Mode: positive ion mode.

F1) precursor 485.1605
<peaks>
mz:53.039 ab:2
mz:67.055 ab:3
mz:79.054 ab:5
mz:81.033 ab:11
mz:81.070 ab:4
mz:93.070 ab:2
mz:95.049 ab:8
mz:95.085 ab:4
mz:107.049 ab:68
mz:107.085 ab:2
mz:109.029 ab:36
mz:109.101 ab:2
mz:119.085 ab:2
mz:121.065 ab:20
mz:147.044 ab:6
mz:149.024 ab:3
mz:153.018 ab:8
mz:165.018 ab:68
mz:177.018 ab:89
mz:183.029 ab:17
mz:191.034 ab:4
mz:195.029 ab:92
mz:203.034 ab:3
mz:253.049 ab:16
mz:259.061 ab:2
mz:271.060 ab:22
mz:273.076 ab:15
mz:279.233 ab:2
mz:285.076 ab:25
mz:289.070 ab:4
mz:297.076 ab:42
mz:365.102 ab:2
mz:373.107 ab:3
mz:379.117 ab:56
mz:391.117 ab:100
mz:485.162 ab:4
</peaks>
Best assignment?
Likely formula C29H24O7 ([M+H]+, ion C29H25O7+). (p = 0.98). RT 399 s.
Fragment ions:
  79.054 = C6H7+
  81.033 = C5H5O+
  81.070 = C6H9+
  95.049 = C6H7O+
  95.085 = C7H11+
  107.049 = C7H7O+
  109.029 = C6H5O2+
  121.065 = C8H9O+
  147.044 = C9H7O2+
  153.018 = C7H5O4+
  165.018 = C8H5O4+
  177.018 = C9H5O4+
  183.029 = C8H7O5+
  191.034 = C10H7O4+
  195.029 = C9H7O5+
  253.049 = C15H9O4+
  271.060 = C15H11O5+
  273.076 = C15H13O5+
  285.076 = C16H13O5+
  289.070 = C15H13O6+
  297.076 = C17H13O5+
  379.117 = C22H19O6+
  391.117 = C23H19O6+ (C6H6O lost)
  485.162 = C29H25O7+ (precursor)

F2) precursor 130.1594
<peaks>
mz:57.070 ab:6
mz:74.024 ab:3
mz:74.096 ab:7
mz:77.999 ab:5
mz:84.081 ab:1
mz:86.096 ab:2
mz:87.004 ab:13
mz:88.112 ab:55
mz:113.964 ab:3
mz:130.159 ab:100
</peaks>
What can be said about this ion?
Composition C8H20N+; not identified further. Class: Organonitrogen compounds. (p = 1.00). RT 399 s.
Fragment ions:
  57.070 = C4H9+ (C4H11N lost)
  74.096 = C4H12N+ (C4H8 lost)
  86.096 = C5H12N+ (C3H8 lost)
  88.112 = C5H14N+ (C3H6 lost)
  130.159 = C8H20N+ (precursor)

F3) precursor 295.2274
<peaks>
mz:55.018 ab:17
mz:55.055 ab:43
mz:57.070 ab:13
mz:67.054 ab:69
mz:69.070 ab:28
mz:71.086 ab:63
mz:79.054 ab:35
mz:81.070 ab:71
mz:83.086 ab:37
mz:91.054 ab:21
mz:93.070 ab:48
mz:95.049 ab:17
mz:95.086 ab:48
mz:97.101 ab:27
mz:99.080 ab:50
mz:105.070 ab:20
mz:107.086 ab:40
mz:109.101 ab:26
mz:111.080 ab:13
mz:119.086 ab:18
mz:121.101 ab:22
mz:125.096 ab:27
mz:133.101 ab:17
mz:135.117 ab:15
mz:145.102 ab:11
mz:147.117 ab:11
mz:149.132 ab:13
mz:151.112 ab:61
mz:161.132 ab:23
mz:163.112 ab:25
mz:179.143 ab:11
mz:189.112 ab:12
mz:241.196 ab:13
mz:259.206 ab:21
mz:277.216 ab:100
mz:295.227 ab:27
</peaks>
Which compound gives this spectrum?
Composition C18H31O3+; not identified further. (p = 1.00). RT 400 s.
Fragment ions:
  55.018 = C3H3O+
  55.055 = C4H7+
  57.070 = C4H9+
  67.054 = C5H7+
  69.070 = C5H9+
  71.086 = C5H11+
  79.054 = C6H7+
  81.070 = C6H9+
  83.086 = C6H11+
  91.054 = C7H7+
  93.070 = C7H9+
  95.049 = C6H7O+
  95.086 = C7H11+
  97.101 = C7H13+
  99.080 = C6H11O+
  105.070 = C8H9+
  107.086 = C8H11+
  109.101 = C8H13+
  111.080 = C7H11O+
  119.086 = C9H11+
  121.101 = C9H13+
  125.096 = C8H13O+
  133.101 = C10H13+
  135.117 = C10H15+
  145.102 = C11H13+
  147.117 = C11H15+
  149.132 = C11H17+
  151.112 = C10H15O+
  161.132 = C12H17+
  163.112 = C11H15O+
  179.143 = C12H19O+
  241.196 = C18H25+ (3 H2O lost)
  259.206 = C18H27O+ (2 H2O lost)
  277.216 = C18H29O2+ (H2O lost)
  295.227 = C18H31O3+ (precursor)

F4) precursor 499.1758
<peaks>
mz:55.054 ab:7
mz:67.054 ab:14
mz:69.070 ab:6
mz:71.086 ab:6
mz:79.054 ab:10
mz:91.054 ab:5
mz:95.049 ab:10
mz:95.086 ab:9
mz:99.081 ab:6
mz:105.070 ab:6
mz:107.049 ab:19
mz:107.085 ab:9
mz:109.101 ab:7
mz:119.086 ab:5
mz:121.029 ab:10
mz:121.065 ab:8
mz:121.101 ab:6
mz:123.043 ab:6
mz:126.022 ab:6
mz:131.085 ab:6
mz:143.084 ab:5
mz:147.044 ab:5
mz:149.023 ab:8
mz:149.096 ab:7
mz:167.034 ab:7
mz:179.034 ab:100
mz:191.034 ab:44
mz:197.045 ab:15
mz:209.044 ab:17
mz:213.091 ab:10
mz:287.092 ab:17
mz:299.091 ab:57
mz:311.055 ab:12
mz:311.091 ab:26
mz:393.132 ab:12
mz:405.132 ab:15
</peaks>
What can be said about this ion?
Likely formula C30H26O7 ([M+H]+, ion C30H27O7+). (p = 0.93). RT 401 s.
Chance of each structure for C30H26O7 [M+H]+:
  COc1c(Cc2ccccc2O)c(O)c2c(c1Cc1ccccc1O)OC(c1ccc(O)cc1)CC2=O (in silico), p=4%
  COc1c(Cc2ccccc2O)c(O)c(Cc2ccccc2O)c(O)c1C(=O)C=Cc1cccc(O)c1 (in silico), p=3%
  COc1c(Cc2ccccc2O)c(O)c(Cc2ccccc2O)c2c1C(=O)CC(c1ccc(O)cc1)O2 (in silico), p=3%
  something else, p=90%
Fragment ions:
  55.054 = C4H7+
  67.054 = C5H7+
  69.070 = C5H9+
  71.086 = C5H11+
  79.054 = C6H7+
  91.054 = C7H7+
  95.049 = C6H7O+
  95.086 = C7H11+
  99.081 = C6H11O+
  105.070 = C8H9+
  107.049 = C7H7O+
  107.085 = C8H11+
  109.101 = C8H13+
  119.086 = C9H11+
  121.029 = C7H5O2+
  121.065 = C8H9O+
  121.101 = C9H13+
  123.043 = C7H7O2+
  131.085 = C10H11+
  147.044 = C9H7O2+
  149.023 = C8H5O3+
  149.096 = C10H13O+
  167.034 = C8H7O4+
  179.034 = C9H7O4+
  191.034 = C10H7O4+
  197.045 = C9H9O5+
  209.044 = C10H9O5+
  213.091 = C14H13O2+
  287.092 = C16H15O5+
  299.091 = C17H15O5+
  311.055 = C17H11O6+
  311.091 = C18H15O5+
  393.132 = C23H21O6+
  405.132 = C24H21O6+ (C6H6O lost)

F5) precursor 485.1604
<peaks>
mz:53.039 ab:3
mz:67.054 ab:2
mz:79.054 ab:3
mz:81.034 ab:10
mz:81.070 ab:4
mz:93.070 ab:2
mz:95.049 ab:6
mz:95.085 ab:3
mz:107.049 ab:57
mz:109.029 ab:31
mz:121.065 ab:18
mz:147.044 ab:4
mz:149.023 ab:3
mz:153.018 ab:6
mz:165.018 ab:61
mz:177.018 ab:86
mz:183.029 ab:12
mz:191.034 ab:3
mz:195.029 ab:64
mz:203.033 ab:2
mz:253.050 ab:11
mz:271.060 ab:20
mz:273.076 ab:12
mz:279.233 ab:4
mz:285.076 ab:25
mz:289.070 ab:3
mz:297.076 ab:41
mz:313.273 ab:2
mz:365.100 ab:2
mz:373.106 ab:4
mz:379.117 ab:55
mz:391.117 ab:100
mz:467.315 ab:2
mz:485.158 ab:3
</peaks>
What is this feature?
Likely formula C29H24O7 ([M+H]+, ion C29H25O7+). Class: Diarylheptanoids. (p = 0.98). RT 402 s.
Fragment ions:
  81.034 = C5H5O+
  81.070 = C6H9+
  95.049 = C6H7O+
  107.049 = C7H7O+
  109.029 = C6H5O2+
  121.065 = C8H9O+
  147.044 = C9H7O2+
  153.018 = C7H5O4+
  165.018 = C8H5O4+
  177.018 = C9H5O4+
  183.029 = C8H7O5+
  195.029 = C9H7O5+
  253.050 = C15H9O4+
  271.060 = C15H11O5+
  273.076 = C15H13O5+
  285.076 = C16H13O5+
  297.076 = C17H13O5+
  379.117 = C22H19O6+
  391.117 = C23H19O6+ (C6H6O lost)
  485.158 = C29H25O7+ (precursor)

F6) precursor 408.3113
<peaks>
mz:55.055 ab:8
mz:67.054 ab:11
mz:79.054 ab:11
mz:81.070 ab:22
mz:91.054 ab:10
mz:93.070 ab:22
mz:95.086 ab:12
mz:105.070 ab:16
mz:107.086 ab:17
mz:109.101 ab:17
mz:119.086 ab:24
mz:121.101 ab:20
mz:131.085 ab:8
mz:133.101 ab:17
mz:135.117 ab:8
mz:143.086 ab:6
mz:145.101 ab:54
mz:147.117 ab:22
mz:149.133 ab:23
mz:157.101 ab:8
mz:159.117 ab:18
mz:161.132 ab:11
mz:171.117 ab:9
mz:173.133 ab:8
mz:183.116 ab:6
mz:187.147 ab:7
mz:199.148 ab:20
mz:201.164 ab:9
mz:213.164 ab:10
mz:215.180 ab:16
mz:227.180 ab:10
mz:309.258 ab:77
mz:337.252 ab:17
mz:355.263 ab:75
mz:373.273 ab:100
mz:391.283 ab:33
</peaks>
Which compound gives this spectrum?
C24H38O4, seen as [M+NH4]+. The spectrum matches 12-Ketolithocholic acid, CC(CCC(=O)O)C1CCC2C3CCC4CC(O)CCC4(C)C3CC(=O)C12C (MSI level 2). Class: Steroids and steroid derivatives. RT 402 s.
Fragment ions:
  55.055 = C4H7+
  67.054 = C5H7+
  79.054 = C6H7+
  81.070 = C6H9+
  91.054 = C7H7+
  93.070 = C7H9+
  95.086 = C7H11+
  105.070 = C8H9+
  107.086 = C8H11+
  109.101 = C8H13+
  119.086 = C9H11+
  121.101 = C9H13+
  131.085 = C10H11+
  133.101 = C10H13+
  135.117 = C10H15+
  143.086 = C11H11+
  145.101 = C11H13+
  147.117 = C11H15+
  149.133 = C11H17+
  157.101 = C12H13+
  159.117 = C12H15+
  161.132 = C12H17+
  171.117 = C13H15+
  173.133 = C13H17+
  183.116 = C14H15+
  199.148 = C15H19+
  201.164 = C15H21+
  213.164 = C16H21+
  215.180 = C16H23+
  309.258 = C23H33+ (CH9NO4 lost)
  337.252 = C24H33O+ (H9NO3 lost)
  355.263 = C24H35O2+ (2 H2O + NH3 lost)
  373.273 = C24H37O3+ (H2O + NH3 lost)
  391.283 = C24H39O4+ (NH3 lost)

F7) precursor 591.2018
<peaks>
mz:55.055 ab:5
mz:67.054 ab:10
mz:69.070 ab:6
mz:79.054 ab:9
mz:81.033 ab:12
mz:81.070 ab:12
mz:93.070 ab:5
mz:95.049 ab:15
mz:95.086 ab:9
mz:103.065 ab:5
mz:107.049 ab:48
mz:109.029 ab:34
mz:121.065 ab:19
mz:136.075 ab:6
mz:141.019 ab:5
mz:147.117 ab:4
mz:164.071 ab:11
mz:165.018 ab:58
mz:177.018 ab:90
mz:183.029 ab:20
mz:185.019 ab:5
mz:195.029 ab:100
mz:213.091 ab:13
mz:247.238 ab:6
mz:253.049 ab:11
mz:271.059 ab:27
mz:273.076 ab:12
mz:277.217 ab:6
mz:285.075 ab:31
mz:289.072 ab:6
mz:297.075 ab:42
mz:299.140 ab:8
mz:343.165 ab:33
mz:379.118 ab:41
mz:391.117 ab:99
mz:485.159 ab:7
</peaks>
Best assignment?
Likely formula C36H30O8 ([M+H]+, ion C36H31O8+). Class: Diarylheptanoids. (p = 0.95). RT 403 s.
Fragment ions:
  55.055 = C4H7+
  67.054 = C5H7+
  69.070 = C5H9+
  79.054 = C6H7+
  81.033 = C5H5O+
  81.070 = C6H9+
  93.070 = C7H9+
  95.049 = C6H7O+
  95.086 = C7H11+
  107.049 = C7H7O+
  109.029 = C6H5O2+
  121.065 = C8H9O+
  141.019 = C6H5O4+
  147.117 = C11H15+
  165.018 = C8H5O4+
  177.018 = C9H5O4+
  183.029 = C8H7O5+
  195.029 = C9H7O5+
  213.091 = C14H13O2+
  253.049 = C15H9O4+
  271.059 = C15H11O5+
  273.076 = C15H13O5+
  285.075 = C16H13O5+
  289.072 = C15H13O6+
  297.075 = C17H13O5+
  379.118 = C22H19O6+
  391.117 = C23H19O6+
  485.159 = C29H25O7+

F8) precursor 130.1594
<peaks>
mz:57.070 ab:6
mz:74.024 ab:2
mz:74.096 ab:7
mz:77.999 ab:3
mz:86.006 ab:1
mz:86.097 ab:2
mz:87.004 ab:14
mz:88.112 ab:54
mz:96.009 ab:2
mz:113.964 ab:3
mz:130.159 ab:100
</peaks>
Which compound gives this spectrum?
Composition C8H20N+; not identified further. Class: Organonitrogen compounds. (p = 1.00). RT 403 s.
Fragment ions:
  57.070 = C4H9+ (C4H11N lost)
  74.096 = C4H12N+ (C4H8 lost)
  88.112 = C5H14N+ (C3H6 lost)
  130.159 = C8H20N+ (precursor)

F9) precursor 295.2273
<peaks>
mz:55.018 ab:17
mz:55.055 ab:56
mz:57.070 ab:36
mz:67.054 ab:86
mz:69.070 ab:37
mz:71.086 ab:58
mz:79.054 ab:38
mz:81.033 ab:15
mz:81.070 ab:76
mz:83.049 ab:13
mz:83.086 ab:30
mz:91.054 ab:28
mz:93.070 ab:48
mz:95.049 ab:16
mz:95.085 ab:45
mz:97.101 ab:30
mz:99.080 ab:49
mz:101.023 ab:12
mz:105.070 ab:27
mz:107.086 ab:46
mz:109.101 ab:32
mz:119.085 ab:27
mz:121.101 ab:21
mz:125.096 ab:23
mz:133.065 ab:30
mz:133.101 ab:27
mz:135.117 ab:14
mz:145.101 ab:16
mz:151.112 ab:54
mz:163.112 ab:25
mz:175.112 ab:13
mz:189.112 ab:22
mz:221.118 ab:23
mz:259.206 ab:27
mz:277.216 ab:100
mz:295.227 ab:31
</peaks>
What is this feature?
Composition C18H31O3+; not identified further. (p = 1.00). RT 403 s.
Fragment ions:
  55.018 = C3H3O+
  55.055 = C4H7+
  57.070 = C4H9+
  67.054 = C5H7+
  69.070 = C5H9+
  71.086 = C5H11+
  79.054 = C6H7+
  81.033 = C5H5O+
  81.070 = C6H9+
  83.049 = C5H7O+
  83.086 = C6H11+
  91.054 = C7H7+
  93.070 = C7H9+
  95.049 = C6H7O+
  95.085 = C7H11+
  97.101 = C7H13+
  99.080 = C6H11O+
  101.023 = C4H5O3+
  105.070 = C8H9+
  107.086 = C8H11+
  109.101 = C8H13+
  119.085 = C9H11+
  121.101 = C9H13+
  125.096 = C8H13O+
  133.065 = C9H9O+
  133.101 = C10H13+
  135.117 = C10H15+
  145.101 = C11H13+
  151.112 = C10H15O+
  163.112 = C11H15O+
  259.206 = C18H27O+ (2 H2O lost)
  277.216 = C18H29O2+ (H2O lost)
  295.227 = C18H31O3+ (precursor)

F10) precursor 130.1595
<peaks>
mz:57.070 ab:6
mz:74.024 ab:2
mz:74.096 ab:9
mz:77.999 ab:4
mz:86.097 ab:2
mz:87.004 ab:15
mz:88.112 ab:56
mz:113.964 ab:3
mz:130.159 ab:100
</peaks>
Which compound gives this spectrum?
Composition C8H20N+; not identified further. (p = 1.00). RT 407 s.
Fragment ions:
  57.070 = C4H9+ (C4H11N lost)
  74.096 = C4H12N+ (C4H8 lost)
  88.112 = C5H14N+ (C3H6 lost)
  130.159 = C8H20N+ (precursor)

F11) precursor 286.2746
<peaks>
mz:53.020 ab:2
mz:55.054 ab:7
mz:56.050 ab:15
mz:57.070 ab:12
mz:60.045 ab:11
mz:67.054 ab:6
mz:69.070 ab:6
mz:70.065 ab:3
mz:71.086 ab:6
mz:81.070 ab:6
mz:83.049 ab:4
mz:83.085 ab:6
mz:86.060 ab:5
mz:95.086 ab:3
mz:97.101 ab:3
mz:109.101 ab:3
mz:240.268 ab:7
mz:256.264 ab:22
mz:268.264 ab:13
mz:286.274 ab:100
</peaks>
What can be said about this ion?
Composition C17H36NO2+; not identified further. Class: Organooxygen compounds. (p = 1.00). RT 407 s.
Fragment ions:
  55.054 = C4H7+
  56.050 = C3H6N+
  57.070 = C4H9+
  60.045 = C2H6NO+
  67.054 = C5H7+
  69.070 = C5H9+
  70.065 = C4H8N+
  71.086 = C5H11+
  81.070 = C6H9+
  83.049 = C5H7O+
  83.085 = C6H11+
  86.060 = C4H8NO+
  95.086 = C7H11+
  97.101 = C7H13+
  109.101 = C8H13+
  240.268 = C16H34N+ (CH2O2 lost)
  256.264 = C16H34NO+ (CH2O lost)
  268.264 = C17H34NO+ (H2O lost)
  286.274 = C17H36NO2+ (precursor)

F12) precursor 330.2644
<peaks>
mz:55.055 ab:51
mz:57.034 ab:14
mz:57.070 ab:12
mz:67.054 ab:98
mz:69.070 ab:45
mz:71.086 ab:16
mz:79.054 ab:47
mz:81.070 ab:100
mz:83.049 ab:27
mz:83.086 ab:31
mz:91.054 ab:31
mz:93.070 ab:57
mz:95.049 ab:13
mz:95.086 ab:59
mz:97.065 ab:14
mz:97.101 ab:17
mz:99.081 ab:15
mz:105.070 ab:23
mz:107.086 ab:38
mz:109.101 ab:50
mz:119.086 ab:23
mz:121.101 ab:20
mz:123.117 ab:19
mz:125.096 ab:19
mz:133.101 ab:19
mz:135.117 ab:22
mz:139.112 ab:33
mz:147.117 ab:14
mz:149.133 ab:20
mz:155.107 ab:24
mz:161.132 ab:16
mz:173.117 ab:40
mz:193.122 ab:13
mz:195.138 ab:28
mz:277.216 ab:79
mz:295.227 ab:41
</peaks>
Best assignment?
Likely formula C18H32O4 ([M+NH4]+, ion C18H36NO4+). (p = 0.99). RT 407 s.
Fragment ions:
  55.055 = C4H7+
  57.034 = C3H5O+
  57.070 = C4H9+
  67.054 = C5H7+
  69.070 = C5H9+
  71.086 = C5H11+
  79.054 = C6H7+
  81.070 = C6H9+
  83.049 = C5H7O+
  83.086 = C6H11+
  91.054 = C7H7+
  93.070 = C7H9+
  95.049 = C6H7O+
  95.086 = C7H11+
  97.065 = C6H9O+
  97.101 = C7H13+
  99.081 = C6H11O+
  105.070 = C8H9+
  107.086 = C8H11+
  109.101 = C8H13+
  119.086 = C9H11+
  121.101 = C9H13+
  123.117 = C9H15+
  125.096 = C8H13O+
  133.101 = C10H13+
  135.117 = C10H15+
  139.112 = C9H15O+
  147.117 = C11H15+
  149.133 = C11H17+
  155.107 = C9H15O2+
  161.132 = C12H17+
  173.117 = C9H17O3+
  277.216 = C18H29O2+ (2 H2O + NH3 lost)
  295.227 = C18H31O3+ (H2O + NH3 lost)

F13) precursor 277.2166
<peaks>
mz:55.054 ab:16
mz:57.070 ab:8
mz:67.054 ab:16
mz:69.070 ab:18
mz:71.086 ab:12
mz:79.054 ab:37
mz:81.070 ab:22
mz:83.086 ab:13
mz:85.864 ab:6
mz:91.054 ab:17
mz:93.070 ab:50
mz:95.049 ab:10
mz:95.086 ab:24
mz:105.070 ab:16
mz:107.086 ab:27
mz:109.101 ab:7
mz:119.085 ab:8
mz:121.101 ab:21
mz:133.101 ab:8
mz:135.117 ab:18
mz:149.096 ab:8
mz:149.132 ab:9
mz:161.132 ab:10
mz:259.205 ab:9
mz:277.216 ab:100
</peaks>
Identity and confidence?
Composition C18H29O2+; not identified further. Class: Fatty Acyls. (p = 1.00). RT 408 s.
Fragment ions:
  55.054 = C4H7+
  57.070 = C4H9+
  67.054 = C5H7+
  69.070 = C5H9+
  71.086 = C5H11+
  79.054 = C6H7+
  81.070 = C6H9+
  83.086 = C6H11+
  91.054 = C7H7+
  93.070 = C7H9+
  95.049 = C6H7O+
  95.086 = C7H11+
  105.070 = C8H9+
  107.086 = C8H11+
  109.101 = C8H13+
  119.085 = C9H11+
  121.101 = C9H13+
  133.101 = C10H13+
  135.117 = C10H15+
  149.096 = C10H13O+
  149.132 = C11H17+
  161.132 = C12H17+
  259.205 = C18H27O+ (H2O lost)
  277.216 = C18H29O2+ (precursor)

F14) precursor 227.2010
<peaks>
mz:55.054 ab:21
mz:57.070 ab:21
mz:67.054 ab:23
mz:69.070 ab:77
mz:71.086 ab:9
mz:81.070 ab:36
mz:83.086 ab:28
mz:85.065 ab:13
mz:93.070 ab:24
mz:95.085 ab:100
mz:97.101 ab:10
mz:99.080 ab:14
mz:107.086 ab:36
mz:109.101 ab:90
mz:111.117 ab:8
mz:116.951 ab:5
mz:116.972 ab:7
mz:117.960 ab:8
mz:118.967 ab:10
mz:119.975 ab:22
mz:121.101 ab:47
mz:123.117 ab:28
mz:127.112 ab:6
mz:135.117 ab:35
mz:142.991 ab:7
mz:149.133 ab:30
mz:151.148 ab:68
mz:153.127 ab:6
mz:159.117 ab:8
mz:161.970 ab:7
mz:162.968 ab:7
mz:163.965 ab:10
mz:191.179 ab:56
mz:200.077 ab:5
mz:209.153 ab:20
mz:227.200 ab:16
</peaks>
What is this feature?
Likely formula C14H26O2 ([M+H]+, ion C14H27O2+). (p = 0.94). RT 408 s.
Fragment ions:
  55.054 = C4H7+
  57.070 = C4H9+
  67.054 = C5H7+
  69.070 = C5H9+
  71.086 = C5H11+
  81.070 = C6H9+
  83.086 = C6H11+
  85.065 = C5H9O+
  93.070 = C7H9+
  95.085 = C7H11+
  97.101 = C7H13+
  99.080 = C6H11O+
  107.086 = C8H11+
  109.101 = C8H13+
  111.117 = C8H15+
  121.101 = C9H13+
  123.117 = C9H15+
  127.112 = C8H15O+
  149.133 = C11H17+ (C3H10O2 lost)
  151.148 = C11H19+ (C3H8O2 lost)
  153.127 = C10H17O+ (C4H10O lost)
  191.179 = C14H23+ (2 H2O lost)
  227.200 = C14H27O2+ (precursor)

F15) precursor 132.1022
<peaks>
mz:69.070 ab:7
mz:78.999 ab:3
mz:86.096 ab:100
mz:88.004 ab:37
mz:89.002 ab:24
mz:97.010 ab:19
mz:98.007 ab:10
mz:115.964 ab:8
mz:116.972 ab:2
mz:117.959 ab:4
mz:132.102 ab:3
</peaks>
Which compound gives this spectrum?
Likely formula C6H13NO2 ([M+H]+, ion C6H14NO2+). (p = 1.00). RT 409 s.
Chance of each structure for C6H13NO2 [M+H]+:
  Leucine, CC(C)CC(N)C(=O)O, p=13%
  Isoleucine, CCC(C)C(N)C(=O)O, p=6%
  Norleucine, CCCCC(N)C(=O)O, p=4%
  something else, p=77%
Fragment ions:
  69.070 = C5H9+ (CH5NO2 lost)
  86.096 = C5H12N+ (CH2O2 lost)
  132.102 = C6H14NO2+ (precursor)

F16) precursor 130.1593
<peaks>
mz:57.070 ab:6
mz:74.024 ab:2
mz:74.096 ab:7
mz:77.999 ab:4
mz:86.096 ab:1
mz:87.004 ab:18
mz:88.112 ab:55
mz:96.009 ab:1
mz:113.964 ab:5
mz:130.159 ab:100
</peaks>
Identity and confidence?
Composition C8H20N+; not identified further. (p = 1.00). RT 410 s.
Fragment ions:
  57.070 = C4H9+ (C4H11N lost)
  74.096 = C4H12N+ (C4H8 lost)
  88.112 = C5H14N+ (C3H6 lost)
  130.159 = C8H20N+ (precursor)

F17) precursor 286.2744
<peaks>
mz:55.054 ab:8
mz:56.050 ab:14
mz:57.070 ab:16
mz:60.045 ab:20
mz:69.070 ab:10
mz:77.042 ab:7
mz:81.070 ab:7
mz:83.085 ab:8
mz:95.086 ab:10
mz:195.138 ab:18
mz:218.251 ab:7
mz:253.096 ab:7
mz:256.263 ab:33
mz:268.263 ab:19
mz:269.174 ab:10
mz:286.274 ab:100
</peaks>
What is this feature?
Composition C17H36NO2+; not identified further. (p = 1.00). RT 411 s.
Fragment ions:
  55.054 = C4H7+
  56.050 = C3H6N+
  57.070 = C4H9+
  60.045 = C2H6NO+
  69.070 = C5H9+
  81.070 = C6H9+
  83.085 = C6H11+
  95.086 = C7H11+
  256.263 = C16H34NO+ (CH2O lost)
  268.263 = C17H34NO+ (H2O lost)
  286.274 = C17H36NO2+ (precursor)

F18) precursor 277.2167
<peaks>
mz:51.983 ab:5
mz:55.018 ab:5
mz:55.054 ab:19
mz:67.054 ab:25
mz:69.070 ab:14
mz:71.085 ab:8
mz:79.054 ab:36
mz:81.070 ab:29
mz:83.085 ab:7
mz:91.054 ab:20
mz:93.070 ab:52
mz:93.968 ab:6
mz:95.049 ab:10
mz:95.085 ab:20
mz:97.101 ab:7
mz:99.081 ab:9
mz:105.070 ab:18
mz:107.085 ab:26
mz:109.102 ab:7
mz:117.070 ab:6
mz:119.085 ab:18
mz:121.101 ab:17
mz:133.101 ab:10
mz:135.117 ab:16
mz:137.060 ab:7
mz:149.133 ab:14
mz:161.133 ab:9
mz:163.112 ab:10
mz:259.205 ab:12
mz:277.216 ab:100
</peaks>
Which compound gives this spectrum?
Composition C18H29O2+; not identified further. (p = 1.00). RT 412 s.
Fragment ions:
  55.018 = C3H3O+
  55.054 = C4H7+
  67.054 = C5H7+
  69.070 = C5H9+
  71.085 = C5H11+
  79.054 = C6H7+
  81.070 = C6H9+
  83.085 = C6H11+
  91.054 = C7H7+
  93.070 = C7H9+
  95.049 = C6H7O+
  95.085 = C7H11+
  97.101 = C7H13+
  99.081 = C6H11O+
  105.070 = C8H9+
  107.085 = C8H11+
  109.102 = C8H13+
  117.070 = C9H9+
  119.085 = C9H11+
  121.101 = C9H13+
  133.101 = C10H13+
  135.117 = C10H15+
  137.060 = C8H9O2+
  149.133 = C11H17+
  161.133 = C12H17+
  163.112 = C11H15O+
  259.205 = C18H27O+ (H2O lost)
  277.216 = C18H29O2+ (precursor)

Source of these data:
Organism or sample type: Mus musculus
Acquired on: Q Exactive
Study: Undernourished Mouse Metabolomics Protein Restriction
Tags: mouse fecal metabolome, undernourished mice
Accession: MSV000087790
